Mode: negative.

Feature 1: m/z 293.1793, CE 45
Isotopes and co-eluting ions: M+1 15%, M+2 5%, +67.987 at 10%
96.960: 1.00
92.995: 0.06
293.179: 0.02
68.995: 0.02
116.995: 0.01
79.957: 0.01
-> Ion C14H29O4S-, likely [M-H]- of C14H30O4S; structure open. Likely class: Organic sulfuric acids and derivatives. RT = 1009 s.
Peak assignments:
- 96.960: HO4S- (C14H28 lost)
- 293.179: C14H29O4S- precursor
Possible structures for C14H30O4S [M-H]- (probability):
- sodium-tetradecyl-sulfate, CCCCC(CC)CCC(CC(C)C)OS(=O)(=O)O: 0.30
- Myristyl sulfate, CCCCCCCCCCCCCCOS(=O)(=O)O: 0.22
- 7-methyltridecyl hydrogen sulfate, CCCCCCC(C)CCCCCCOS(=O)(=O)O: 0.07
- 12-methyltridecyl hydrogen sulfate, CC(C)CCCCCCCCCCCOS(=O)(=O)O: 0.03
- not listed: 0.38

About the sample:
Species: Homo sapiens
Mass spectrometer: Thermo Orbitrap Fusion Lumos Tribrid
Preparation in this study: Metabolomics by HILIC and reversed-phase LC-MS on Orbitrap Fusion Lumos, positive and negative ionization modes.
Treatment: untreated control
Health: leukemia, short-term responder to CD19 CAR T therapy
Method: reversed-phase negative mode
Material: CAR-T cells
Project: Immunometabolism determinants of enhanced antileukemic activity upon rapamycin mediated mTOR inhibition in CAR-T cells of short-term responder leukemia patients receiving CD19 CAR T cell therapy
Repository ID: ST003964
